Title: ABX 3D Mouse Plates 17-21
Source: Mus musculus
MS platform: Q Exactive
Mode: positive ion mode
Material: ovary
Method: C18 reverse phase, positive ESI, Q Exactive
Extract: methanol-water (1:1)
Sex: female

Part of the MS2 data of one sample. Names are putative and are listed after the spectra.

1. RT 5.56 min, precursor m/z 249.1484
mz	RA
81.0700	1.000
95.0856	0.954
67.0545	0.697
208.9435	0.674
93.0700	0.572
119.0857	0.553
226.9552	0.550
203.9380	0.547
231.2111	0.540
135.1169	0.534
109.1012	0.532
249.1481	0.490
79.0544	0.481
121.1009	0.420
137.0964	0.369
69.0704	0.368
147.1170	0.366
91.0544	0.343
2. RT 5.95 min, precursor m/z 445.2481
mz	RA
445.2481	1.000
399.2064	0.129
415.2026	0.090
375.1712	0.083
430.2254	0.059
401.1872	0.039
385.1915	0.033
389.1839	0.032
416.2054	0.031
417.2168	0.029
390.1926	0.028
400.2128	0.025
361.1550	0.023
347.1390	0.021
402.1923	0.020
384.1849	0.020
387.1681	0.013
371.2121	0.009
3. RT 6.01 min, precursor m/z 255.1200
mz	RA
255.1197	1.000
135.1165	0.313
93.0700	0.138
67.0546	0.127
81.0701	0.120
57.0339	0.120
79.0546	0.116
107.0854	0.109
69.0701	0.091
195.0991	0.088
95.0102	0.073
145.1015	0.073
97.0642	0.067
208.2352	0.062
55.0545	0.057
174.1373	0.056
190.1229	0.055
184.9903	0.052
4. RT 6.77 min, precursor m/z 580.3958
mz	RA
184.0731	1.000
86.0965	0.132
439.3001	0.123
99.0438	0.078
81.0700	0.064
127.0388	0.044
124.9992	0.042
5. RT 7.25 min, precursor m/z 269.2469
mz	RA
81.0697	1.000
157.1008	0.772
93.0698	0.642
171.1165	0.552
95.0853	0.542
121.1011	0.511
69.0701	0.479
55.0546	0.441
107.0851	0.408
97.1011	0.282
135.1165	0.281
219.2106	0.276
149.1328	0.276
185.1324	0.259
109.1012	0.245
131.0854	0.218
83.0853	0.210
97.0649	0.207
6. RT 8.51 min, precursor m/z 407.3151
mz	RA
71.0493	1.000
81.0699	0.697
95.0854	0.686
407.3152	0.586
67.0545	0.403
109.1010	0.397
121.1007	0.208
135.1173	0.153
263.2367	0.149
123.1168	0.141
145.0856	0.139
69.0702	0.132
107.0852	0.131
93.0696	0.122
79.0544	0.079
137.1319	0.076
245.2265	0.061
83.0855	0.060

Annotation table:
1 (249.1484): Composition C15H21O3+; not identified further.
Assigned peaks: 67.0545: C5H7+ | 69.0704: C5H9+ | 79.0544: C6H7+ | 81.0700: C6H9+ | 91.0544: C7H7+ | 93.0700: C7H9+ | 95.0856: C7H11+ | 109.1012: C8H13+ | 119.0857: C9H11+ | 121.1009: C9H13+ | 135.1169: C10H15+ | 137.0964: C9H13O+ | 147.1170: C11H15+ | 249.1481: precursor
2 (445.2481): Composition C28H33N2O3+; not identified further.
Assigned peaks: 347.1390: C21H19N2O3+ | 361.1550: C22H21N2O3+ | 371.2121: C25H27N2O+ | 375.1712: C23H23N2O3+ | 385.1915: C25H25N2O2+ | 390.1926: C24H26N2O3+• | 399.2064: C26H27N2O2+ | 400.2128: C26H28N2O2+• | 402.1923: C25H26N2O3+• | 415.2026: C26H27N2O3+ | 417.2168: C26H29N2O3+ | 430.2254: C27H30N2O3+• | 445.2481: precursor
3 (255.1200): Composition C11H20NaO5+; not identified further. Another ion of the same compound would help confirm this.
Assigned peaks: 55.0545: C4H7+ | 57.0339: C3H5O+ | 67.0546: C5H7+ | 69.0701: C5H9+ | 79.0546: C6H7+ | 81.0701: C6H9+ | 93.0700: C7H9+ | 95.0102: C3H4NaO2+ | 97.0642: C6H9O+ | 107.0854: C8H11+ | 135.1165: C10H15+ | 195.0991: C9H16NaO3+ | 255.1197: precursor
4 (580.3958): Composition C29H59NO8P+; not identified further. Likely class: Glycerophospholipids.
Assigned peaks: 81.0700: C6H9+ | 86.0965: C5H12N+ | 99.0438: C5H7O2+ | 124.9992: C2H6O4P+ | 127.0388: C6H7O3+ | 184.0731: C5H15NO4P+
5 (269.2469): Composition C17H33O2+; not identified further.
Assigned peaks: 55.0546: C4H7+ | 69.0701: C5H9+ | 81.0697: C6H9+ | 83.0853: C6H11+ | 93.0698: C7H9+ | 95.0853: C7H11+ | 97.0649: C6H9O+ | 97.1011: C7H13+ | 107.0851: C8H11+ | 109.1012: C8H13+ | 121.1011: C9H13+ | 135.1165: C10H15+ | 219.2106: C16H27+
6 (407.3151): Composition C25H43O4+; not identified further.
Assigned peaks: 67.0545: C5H7+ | 69.0702: C5H9+ | 71.0493: C4H7O+ | 79.0544: C6H7+ | 81.0699: C6H9+ | 83.0855: C6H11+ | 93.0696: C7H9+ | 95.0854: C7H11+ | 107.0852: C8H11+ | 109.1010: C8H13+ | 121.1007: C9H13+ | 123.1168: C9H15+ | 135.1173: C10H15+ | 137.1319: C10H17+ | 145.0856: C7H13O3+ | 245.2265: C18H29+ | 263.2367: C18H31O+ | 407.3152: precursor
